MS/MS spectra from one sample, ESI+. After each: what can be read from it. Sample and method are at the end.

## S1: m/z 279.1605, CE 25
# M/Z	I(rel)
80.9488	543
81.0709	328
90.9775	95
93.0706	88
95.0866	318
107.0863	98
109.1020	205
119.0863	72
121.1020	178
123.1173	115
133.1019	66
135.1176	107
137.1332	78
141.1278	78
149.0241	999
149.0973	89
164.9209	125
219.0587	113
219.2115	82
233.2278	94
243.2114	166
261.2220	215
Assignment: The ion is C16H23O4+. RT = 12.3 min

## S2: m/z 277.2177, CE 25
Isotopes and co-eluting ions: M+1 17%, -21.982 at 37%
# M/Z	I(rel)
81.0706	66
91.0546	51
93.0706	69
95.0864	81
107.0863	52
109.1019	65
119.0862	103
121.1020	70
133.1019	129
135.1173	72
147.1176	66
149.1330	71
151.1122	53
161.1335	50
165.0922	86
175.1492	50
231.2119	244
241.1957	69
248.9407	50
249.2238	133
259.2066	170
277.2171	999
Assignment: The ion is C18H29O2+. RT = 12.3 min

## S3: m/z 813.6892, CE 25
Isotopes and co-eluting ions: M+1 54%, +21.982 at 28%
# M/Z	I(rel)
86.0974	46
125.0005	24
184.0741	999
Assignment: Lipid SM 42:2;O2 (C47H93N2O6P, [M+H]+); chains and positions are not fixed. RT = 12.3 min

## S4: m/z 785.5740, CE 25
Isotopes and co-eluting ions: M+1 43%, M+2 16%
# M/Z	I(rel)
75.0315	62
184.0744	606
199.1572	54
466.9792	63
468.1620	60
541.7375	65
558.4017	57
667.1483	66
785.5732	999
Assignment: Unknown. RT = 12.4 min

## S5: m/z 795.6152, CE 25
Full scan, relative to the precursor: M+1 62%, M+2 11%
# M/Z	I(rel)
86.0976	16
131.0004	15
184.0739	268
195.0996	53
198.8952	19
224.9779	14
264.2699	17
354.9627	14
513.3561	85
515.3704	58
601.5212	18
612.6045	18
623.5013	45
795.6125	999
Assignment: Unassigned. RT = 12.4 min

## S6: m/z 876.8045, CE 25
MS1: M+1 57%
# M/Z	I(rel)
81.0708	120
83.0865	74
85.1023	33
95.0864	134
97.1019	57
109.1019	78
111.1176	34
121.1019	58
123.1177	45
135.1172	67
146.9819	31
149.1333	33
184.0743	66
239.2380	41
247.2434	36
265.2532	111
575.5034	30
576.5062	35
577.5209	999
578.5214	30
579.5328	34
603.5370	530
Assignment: triacylglycerol; TG 52:2; C55H102O6; [M+NH4]+. Only the total of carbons and double bonds is known. RT = 12.4 min

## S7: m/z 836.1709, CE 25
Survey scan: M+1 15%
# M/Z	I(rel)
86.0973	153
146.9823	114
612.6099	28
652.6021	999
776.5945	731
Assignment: Unknown. RT = 12.4 min

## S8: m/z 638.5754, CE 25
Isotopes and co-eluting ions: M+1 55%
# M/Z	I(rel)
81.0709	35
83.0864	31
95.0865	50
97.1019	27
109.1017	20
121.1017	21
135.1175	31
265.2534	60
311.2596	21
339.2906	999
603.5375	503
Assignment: Level 3: DG 18:1_18:1 | C39H72O5 | [M+NH4]+. RT = 12.5 min

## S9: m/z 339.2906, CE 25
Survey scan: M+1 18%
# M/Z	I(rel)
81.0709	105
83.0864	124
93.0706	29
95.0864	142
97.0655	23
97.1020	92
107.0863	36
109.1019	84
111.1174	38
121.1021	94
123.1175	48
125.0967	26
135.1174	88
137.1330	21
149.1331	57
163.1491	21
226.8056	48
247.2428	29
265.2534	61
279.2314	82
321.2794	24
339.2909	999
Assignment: The ion is C21H39O3+. Possibly formed in the source. RT = 12.5 min

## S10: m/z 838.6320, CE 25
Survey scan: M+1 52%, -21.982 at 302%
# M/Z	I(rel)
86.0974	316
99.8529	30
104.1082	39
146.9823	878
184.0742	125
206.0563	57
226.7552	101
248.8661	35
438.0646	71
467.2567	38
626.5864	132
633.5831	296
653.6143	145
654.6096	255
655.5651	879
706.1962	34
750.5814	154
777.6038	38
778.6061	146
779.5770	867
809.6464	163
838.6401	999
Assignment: Lipid PC 38:1 (C46H90NO8P, [M+Na]+); chains and positions are not fixed. This ion alone may not settle the call. RT = 12.5 min

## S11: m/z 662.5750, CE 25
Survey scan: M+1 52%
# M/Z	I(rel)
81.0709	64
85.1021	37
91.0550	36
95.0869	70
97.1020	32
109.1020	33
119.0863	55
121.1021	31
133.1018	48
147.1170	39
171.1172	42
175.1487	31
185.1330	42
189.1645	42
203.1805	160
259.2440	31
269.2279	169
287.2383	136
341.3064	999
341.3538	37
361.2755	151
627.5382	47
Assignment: Head-group and chain ions give diacylglycerol: DG 18:0_20:4, C41H72O5, [M+NH4]+. RT = 12.5 min

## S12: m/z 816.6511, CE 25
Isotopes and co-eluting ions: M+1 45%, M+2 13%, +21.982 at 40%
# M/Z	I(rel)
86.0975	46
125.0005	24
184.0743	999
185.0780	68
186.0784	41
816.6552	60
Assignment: Fragments are those of a phosphatidylcholine. Mass fits PC 38:1, C46H90NO8P, as [M+H]+. RT = 12.5 min

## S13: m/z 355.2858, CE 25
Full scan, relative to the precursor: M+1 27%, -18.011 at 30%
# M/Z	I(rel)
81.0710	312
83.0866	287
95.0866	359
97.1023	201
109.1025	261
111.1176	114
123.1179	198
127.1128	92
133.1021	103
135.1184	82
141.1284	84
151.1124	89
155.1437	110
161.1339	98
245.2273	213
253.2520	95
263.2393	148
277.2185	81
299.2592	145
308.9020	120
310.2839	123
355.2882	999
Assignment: The ion is C21H39O4+. RT = 12.5 min

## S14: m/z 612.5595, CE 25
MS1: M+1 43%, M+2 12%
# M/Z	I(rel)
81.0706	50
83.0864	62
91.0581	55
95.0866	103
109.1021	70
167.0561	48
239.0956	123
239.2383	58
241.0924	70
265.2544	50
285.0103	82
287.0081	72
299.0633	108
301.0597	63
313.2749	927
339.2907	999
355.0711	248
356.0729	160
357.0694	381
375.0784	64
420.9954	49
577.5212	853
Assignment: Head-group and chain ions give diacylglycerol: DG 16:0_18:1, C37H70O5, [M+NH4]+. RT = 12.6 min

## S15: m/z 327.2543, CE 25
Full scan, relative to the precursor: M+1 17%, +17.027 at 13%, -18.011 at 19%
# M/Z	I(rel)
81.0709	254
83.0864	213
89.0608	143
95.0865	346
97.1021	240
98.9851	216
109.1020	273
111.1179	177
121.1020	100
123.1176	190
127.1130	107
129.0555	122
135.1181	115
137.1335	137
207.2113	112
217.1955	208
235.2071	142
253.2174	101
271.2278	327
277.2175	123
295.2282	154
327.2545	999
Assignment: The ion is C19H35O4+. RT = 12.6 min

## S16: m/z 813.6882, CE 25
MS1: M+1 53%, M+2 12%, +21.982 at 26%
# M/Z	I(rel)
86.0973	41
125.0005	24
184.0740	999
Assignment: Lipid SM 42:2;O2 (C47H93N2O6P, [M+H]+); chains and positions are not fixed. RT = 12.6 min

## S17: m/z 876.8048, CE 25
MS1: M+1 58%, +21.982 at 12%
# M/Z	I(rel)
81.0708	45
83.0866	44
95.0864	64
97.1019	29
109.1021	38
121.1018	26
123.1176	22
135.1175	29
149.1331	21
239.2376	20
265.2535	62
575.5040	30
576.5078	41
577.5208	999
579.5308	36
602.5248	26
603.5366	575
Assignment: Lipid: TG 52:2 (C55H102O6, [M+NH4]+). RT = 12.6 min

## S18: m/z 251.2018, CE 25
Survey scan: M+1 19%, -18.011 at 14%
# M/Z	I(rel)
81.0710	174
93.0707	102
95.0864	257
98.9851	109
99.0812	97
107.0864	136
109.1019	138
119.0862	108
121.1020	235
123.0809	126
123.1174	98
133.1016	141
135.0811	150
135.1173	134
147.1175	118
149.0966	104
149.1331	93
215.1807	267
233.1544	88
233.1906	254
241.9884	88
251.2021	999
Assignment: The ion is C16H27O2+. RT = 12.6 min

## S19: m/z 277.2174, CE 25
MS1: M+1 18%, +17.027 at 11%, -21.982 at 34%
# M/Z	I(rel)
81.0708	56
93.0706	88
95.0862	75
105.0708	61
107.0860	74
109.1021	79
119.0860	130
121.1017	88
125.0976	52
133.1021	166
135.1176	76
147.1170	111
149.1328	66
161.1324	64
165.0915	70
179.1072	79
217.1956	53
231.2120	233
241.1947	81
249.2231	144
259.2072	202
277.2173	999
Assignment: The ion is C18H29O2+. RT = 12.6 min

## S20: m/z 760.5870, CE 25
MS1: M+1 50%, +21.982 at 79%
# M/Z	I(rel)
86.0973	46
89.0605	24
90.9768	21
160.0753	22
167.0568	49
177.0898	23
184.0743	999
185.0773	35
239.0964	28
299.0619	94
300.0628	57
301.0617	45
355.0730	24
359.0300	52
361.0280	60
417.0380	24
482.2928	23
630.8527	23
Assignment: Level 3: PC 34:1 | C42H82NO8P | [M+H]+. RT = 12.6 min

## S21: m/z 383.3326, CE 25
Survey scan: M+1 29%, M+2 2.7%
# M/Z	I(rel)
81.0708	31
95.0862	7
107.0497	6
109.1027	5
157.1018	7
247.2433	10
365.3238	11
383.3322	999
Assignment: The ion is C27H43O+. RT = 12.6 min

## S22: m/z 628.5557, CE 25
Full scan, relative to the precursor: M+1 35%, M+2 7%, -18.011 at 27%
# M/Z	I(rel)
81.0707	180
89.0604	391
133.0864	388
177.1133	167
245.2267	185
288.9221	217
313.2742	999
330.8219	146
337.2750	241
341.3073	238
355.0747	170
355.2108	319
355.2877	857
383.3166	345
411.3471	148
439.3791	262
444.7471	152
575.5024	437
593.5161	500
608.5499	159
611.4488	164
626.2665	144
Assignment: triacylglycerol; TG 34:0; C37H70O6; [M+NH4]+. RT = 12.6 min

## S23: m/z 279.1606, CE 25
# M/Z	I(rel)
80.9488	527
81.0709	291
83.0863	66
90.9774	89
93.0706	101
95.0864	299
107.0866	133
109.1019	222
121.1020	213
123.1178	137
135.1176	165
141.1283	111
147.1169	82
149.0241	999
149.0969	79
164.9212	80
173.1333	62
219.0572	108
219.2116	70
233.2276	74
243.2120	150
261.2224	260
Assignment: The ion is C16H23O4+. RT = 12.6 min

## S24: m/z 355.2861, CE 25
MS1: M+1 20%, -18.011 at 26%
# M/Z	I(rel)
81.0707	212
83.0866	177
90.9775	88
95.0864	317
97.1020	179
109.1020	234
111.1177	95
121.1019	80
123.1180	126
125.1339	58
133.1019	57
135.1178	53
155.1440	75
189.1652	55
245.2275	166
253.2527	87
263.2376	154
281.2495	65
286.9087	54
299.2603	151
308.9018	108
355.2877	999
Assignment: The ion is C21H39O4+. RT = 12.6 min

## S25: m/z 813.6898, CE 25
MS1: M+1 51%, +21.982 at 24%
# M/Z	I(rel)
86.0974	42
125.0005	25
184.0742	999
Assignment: Lipid SM 42:2;O2 (C47H93N2O6P, [M+H]+); chains and positions are not fixed. RT = 12.7 min

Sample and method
Organism: Mus musculus
MS platform: Thermo Q Exactive Plus Orbitrap
Time: 16 weeks
Treatment: normal diet
Method: positive mode, reversed phase C18
Material: liver
Genotype: LBP overexpression knock-in (LBP KI/KI)
This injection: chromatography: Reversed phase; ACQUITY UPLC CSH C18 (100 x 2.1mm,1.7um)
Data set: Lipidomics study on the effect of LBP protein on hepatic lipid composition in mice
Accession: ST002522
